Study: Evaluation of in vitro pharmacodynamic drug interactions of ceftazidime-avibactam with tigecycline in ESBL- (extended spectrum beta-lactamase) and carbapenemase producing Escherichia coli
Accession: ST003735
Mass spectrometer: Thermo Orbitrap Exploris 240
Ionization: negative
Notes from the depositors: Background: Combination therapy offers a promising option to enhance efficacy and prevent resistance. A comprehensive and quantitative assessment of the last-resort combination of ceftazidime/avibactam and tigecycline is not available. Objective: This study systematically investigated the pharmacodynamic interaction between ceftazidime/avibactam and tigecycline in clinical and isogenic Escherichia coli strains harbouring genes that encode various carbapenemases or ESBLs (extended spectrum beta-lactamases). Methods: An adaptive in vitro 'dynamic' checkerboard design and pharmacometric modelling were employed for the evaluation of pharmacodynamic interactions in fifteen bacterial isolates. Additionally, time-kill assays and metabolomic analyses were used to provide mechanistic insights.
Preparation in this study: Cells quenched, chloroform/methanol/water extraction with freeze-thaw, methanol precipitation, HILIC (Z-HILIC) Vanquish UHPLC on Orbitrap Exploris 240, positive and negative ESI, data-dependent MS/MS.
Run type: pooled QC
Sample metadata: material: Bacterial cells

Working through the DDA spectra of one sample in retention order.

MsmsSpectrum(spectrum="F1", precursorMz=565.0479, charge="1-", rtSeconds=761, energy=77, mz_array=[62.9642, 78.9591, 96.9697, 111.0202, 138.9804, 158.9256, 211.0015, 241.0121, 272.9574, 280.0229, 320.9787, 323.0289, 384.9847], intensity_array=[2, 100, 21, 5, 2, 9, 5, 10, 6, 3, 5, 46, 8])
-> [M-H]-, C15H24N2O17P2, O=c1ccn(C2OC(COP(=O)(O)OP(=O)(O)OC3OC(CO)C(O)C(O)C3O)C(O)C2O)c(=O)[nH]1, Uridine diphosphate glucose [level 2] A positional isomer or stereoisomer could give the same spectrum. (Nucleosides, nucleotides, and analogues > Pyrimidine nucleotides).
Peaks:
m/z 78.9591 O3P-
m/z 96.9697 H2O4P-
m/z 111.0202 C4H3N2O2-
m/z 138.9804 C2H4O5P-
m/z 211.0015 C5H8O7P-
m/z 241.0121 C6H10O8P-
m/z 272.9574 C5H7O9P2-
m/z 280.0229 C8H11NO8P-
m/z 320.9787 C6H11O11P2-
m/z 323.0289 C9H12N2O9P-
m/z 384.9847 C9H11N2O11P2-

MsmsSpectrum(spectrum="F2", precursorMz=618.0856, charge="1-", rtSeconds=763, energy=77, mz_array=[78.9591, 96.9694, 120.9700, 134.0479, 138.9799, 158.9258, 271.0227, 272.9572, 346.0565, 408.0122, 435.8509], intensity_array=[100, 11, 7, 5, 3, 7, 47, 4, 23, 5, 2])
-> Ion formula C17H26N5O16P2-; adduct and structure open. Class: Purine nucleotides. Estimated probability 1.00.
Peaks:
m/z 78.9591 O3P-
m/z 96.9694 H2O4P-
m/z 120.9700 C2H2O4P-
m/z 134.0479 C5H4N5-
m/z 271.0227 C7H12O9P-

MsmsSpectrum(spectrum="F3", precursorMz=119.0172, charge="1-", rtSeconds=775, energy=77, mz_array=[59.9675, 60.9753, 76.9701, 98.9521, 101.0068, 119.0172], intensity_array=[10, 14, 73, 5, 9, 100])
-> Ion formula probably C4H7O2S-. Class: Sulfonyls. Estimated probability 0.51.
Peaks:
m/z 60.9753 CHOS-
m/z 76.9701 CHO2S-
m/z 101.0068 C4H5OS-
m/z 119.0172 C4H7O2S- precursor

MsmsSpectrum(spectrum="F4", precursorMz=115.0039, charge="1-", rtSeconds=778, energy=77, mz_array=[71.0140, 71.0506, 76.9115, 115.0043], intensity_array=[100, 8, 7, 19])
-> Likely formula C4H4O4 ([M-H]-, ion C4H3O4-). Estimated probability 0.93.
Peaks:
m/z 71.0140 C3H3O2-
m/z 115.0043 C4H3O4- precursor
Candidates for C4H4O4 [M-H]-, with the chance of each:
0.48 Fumaric acid, O=C(O)C=CC(=O)O
0.05 2-methyl-3-oxooxirane-2-carboxylic acid, CC1(C(=O)O)OC1=O
0.05 3-hydroxy-4-oxobut-2-enoic acid, O=CC(O)=CC(=O)O
0.42 other

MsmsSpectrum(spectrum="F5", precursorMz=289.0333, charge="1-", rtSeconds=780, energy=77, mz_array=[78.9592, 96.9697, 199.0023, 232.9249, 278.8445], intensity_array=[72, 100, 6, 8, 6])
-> Likely formula C7H15O10P ([M-H]-, ion C7H14O10P-). Class: Organooxygen compounds. Estimated probability 0.97.
Peaks:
m/z 78.9592 O3P-
m/z 96.9697 H2O4P-
m/z 199.0023 C4H8O7P-
Candidates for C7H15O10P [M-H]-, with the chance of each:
0.11 O=CC(O)C(O)C(O)C(O)C(O)COP(=O)(O)O
0.06 O=P(O)(O)OCC1OC(O)(CO)C(O)C(O)C1O
0.83 other

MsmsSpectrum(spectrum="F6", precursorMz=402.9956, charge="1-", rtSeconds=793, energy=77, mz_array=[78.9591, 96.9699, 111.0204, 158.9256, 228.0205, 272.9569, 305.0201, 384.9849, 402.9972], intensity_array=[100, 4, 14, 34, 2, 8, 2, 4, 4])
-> Level 2: Uridine 5'-diphosphate | C9H14N2O12P2 | [M-H]- | c1cc(=O)[nH]c(=O)n1C1OC(COP(=O)(O)OP(=O)(O)O)C(O)C1O. Class: Pyrimidine nucleotides.
Peaks:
m/z 78.9591 O3P- metaphosphate
m/z 96.9699 H2O4P- dihydrogen phosphate
m/z 111.0204 C4H3N2O2-
m/z 272.9569 C5H7O9P2-
m/z 402.9972 C9H13N2O12P2- precursor

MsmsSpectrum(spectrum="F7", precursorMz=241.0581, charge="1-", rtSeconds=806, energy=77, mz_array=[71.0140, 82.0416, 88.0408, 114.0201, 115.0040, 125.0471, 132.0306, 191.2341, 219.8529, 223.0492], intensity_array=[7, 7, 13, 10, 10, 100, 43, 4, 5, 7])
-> Likely formula C8H10N4O5 ([M-H]-, ion C8H9N4O5-). Class: Carboxylic acids and derivatives. Estimated probability 0.99.
Peaks:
m/z 71.0140 C3H3O2-
m/z 82.0416 C3H4N3-
m/z 88.0408 C3H6NO2-
m/z 114.0201 C4H4NO3-
m/z 115.0040 C4H3O4-
m/z 125.0471 C4H5N4O-
m/z 132.0306 C4H6NO4-
Candidates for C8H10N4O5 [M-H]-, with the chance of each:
0.38 2-[[2-(1,2,4-triazol-1-yl)acetyl]amino]butanedioic acid, O=C(O)CC(NC(=O)Cn1cncn1)C(=O)O
0.04 2-[[2-(triazol-1-yl)acetyl]amino]butanedioic acid, O=C(O)CC(NC(=O)Cn1ccnn1)C(=O)O
0.58 other

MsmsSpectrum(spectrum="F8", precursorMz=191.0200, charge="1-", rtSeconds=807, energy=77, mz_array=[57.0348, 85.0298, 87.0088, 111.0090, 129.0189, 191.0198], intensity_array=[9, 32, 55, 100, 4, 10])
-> Citric acid, C6H8O7, [M-H]-, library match (level 2). SMILES O=C(O)CC(O)(CC(=O)O)C(=O)O. Belongs to Organic acids and derivatives > Carboxylic acids and derivatives.
Peaks:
m/z 57.0348 C3H5O-
m/z 85.0298 C4H5O2-
m/z 87.0088 C3H3O3-
m/z 111.0090 C5H3O3-
m/z 129.0189 C5H5O4-
m/z 191.0198 C6H7O7- precursor

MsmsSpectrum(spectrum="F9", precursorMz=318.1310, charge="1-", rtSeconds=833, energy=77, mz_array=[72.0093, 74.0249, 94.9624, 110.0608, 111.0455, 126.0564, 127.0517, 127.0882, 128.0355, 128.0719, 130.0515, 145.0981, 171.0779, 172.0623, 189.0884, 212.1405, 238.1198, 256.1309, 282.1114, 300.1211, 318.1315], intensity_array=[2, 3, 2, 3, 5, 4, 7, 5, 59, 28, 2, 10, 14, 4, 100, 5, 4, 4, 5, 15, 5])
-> Ion formula C12H20N3O7-; adduct and structure open. Class: Carboxylic acids and derivatives. Estimated probability 1.00.
Peaks:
m/z 111.0455 C6H7O2-
m/z 127.0517 C5H7N2O2-
m/z 127.0882 C6H11N2O-
m/z 128.0355 C5H6NO3-
m/z 128.0719 C6H10NO2-
m/z 145.0981 C6H13N2O2-
m/z 171.0779 C7H11N2O3-
m/z 189.0884 C7H13N2O4-
m/z 212.1405 C10H18N3O2-
m/z 238.1198 C11H16N3O3-
m/z 300.1211 C12H18N3O6-
m/z 318.1315 C12H20N3O7- precursor

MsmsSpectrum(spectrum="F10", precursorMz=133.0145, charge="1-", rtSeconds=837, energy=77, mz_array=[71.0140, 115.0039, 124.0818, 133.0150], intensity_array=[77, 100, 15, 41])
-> Ion formula C4H5O5-; adduct and structure open. Estimated probability 1.00.
Peaks:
m/z 71.0140 C3H3O2-
m/z 115.0039 C4H3O4-
m/z 133.0150 C4H5O5- precursor

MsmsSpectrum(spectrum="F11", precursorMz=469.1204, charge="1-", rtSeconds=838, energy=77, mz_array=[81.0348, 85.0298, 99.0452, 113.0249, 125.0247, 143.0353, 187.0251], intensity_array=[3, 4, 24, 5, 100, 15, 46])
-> Ion formula probably C17H25O15-. Class: Organooxygen compounds. Estimated probability 0.81.
Peaks:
m/z 85.0298 C4H5O2-
m/z 99.0452 C5H7O2-
m/z 113.0249 C5H5O3-
m/z 125.0247 C6H5O3-
m/z 143.0353 C6H7O4-
m/z 187.0251 C7H7O6-

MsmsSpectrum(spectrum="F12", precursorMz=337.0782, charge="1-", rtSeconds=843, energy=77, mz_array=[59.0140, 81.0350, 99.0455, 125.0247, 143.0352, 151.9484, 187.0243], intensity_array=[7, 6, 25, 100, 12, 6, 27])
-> Likely formula C12H18O11 ([M-H]-, ion C12H17O11-). Estimated probability 0.99.
Peaks:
m/z 59.0140 C2H3O2-
m/z 81.0350 C5H5O-
m/z 99.0455 C5H7O2-
m/z 125.0247 C6H5O3-
m/z 143.0352 C6H7O4-
m/z 187.0243 C7H7O6-
Candidates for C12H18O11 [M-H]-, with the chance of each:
0.15 O=C(O)CC(CC(=O)O)(CC(=O)O)OC1OCC(O)C(O)C1O (in silico)
0.85 other

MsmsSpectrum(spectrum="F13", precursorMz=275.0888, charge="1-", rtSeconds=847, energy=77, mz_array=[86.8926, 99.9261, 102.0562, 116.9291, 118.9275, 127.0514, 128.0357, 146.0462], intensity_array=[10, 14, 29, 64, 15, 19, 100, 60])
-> Ion formula C10H15N2O7-; adduct and structure open. Class: Carboxylic acids and derivatives. Estimated probability 1.00.
Peaks:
m/z 102.0562 C4H8NO2-
m/z 127.0514 C5H7N2O2-
m/z 128.0357 C5H6NO3-
m/z 146.0462 C5H8NO4-

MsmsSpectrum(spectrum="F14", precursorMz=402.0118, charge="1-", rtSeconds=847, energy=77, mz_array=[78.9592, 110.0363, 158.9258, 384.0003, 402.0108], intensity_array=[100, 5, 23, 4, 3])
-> C9H15N3O11P2, seen as [M-H]-; assigned to Cytidine 5'-diphosphate, N=c1ccn(C2OC(COP(=O)(O)OP(=O)(O)O)C(O)C2O)c(O)n1. Class: Pyrimidine nucleotides. Estimated probability 0.90.
Peaks:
m/z 78.9592 O3P- metaphosphate
m/z 110.0363 C4H4N3O-
m/z 402.0108 C9H14N3O11P2- precursor
Candidates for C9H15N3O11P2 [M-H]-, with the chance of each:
0.90 Cytidine 5'-diphosphate, N=c1ccn(C2OC(COP(=O)(O)OP(=O)(O)O)C(O)C2O)c(O)n1
0.10 other

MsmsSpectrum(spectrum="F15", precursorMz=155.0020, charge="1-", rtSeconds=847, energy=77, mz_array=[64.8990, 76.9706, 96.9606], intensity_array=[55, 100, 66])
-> Ion formula C3H7O5S-; adduct and structure open. Estimated probability 0.93.
Peaks:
m/z 76.9706 CHO2S-
m/z 96.9606 HO4S-

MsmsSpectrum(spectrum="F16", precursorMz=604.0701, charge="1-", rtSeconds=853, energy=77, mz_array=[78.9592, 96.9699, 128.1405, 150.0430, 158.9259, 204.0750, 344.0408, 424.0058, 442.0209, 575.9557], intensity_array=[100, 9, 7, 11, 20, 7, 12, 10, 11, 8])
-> [M-H]-, C16H25N5O16P2, N=c1nc(O)c2ncn(C3OC(COP(=O)(O)OP(=O)(O)OC4OC(CO)C(O)C(O)C4O)C(O)C3O)c2[nH]1, Guanosine diphosphate mannose [level 2] Stereochemistry is not determined. Compound class: Nucleosides, nucleotides, and analogues > Purine nucleotides.
Peaks:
m/z 78.9592 O3P-
m/z 344.0408 C10H11N5O7P-
m/z 442.0209 C15H14N3O9P2-

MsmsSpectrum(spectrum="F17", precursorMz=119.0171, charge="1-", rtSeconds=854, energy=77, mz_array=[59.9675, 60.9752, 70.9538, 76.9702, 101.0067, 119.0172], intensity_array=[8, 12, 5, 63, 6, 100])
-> Ion formula probably C4H7O2S-. Class: Sulfonyls. Estimated probability 0.51.
Peaks:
m/z 60.9752 CHOS-
m/z 76.9702 CHO2S-
m/z 101.0067 C4H5OS-
m/z 119.0172 C4H7O2S- precursor

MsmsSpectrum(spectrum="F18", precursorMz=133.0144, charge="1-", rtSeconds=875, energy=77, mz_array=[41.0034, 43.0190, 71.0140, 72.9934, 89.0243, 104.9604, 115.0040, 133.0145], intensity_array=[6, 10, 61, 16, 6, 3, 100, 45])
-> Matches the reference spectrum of Malic acid. Formula C4H6O5, ion [M-H]-, structure O=C(O)CC(O)C(=O)O. Class: Organic acids and derivatives / Hydroxy acids and derivatives.
Peaks:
m/z 41.0034 C2HO-
m/z 43.0190 C2H3O-
m/z 71.0140 C3H3O2-
m/z 72.9934 C2HO3-
m/z 89.0243 C3H5O3-
m/z 115.0040 C4H3O4-
m/z 133.0145 C4H5O5- precursor

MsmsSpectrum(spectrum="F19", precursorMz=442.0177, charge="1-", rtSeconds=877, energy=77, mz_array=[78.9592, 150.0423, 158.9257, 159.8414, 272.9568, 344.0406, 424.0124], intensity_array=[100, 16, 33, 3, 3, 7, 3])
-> Level 2: Guanosine diphosphate | C10H15N5O11P2 | [M-H]- | OC1C(COP(=O)(O)OP(=O)(O)O)OC(n2cnc3c(=O)nc(N)[nH]c32)C1O. (Purine nucleotides).
Peaks:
m/z 78.9592 O3P- metaphosphate
m/z 150.0423 C5H4N5O-
m/z 344.0406 C10H11N5O7P-

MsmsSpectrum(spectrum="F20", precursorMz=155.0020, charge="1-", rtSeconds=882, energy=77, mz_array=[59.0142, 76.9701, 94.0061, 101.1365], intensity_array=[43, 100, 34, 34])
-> Ion formula C3H7O5S-; adduct and structure open. Estimated probability 0.91.
Peaks:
m/z 59.0142 C2H3O2-
m/z 76.9701 CHO2S-
Candidates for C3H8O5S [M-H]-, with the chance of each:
0.13 methyl 2,2-dihydroxyethanesulfonate, COS(=O)(=O)CC(O)O
0.87 other
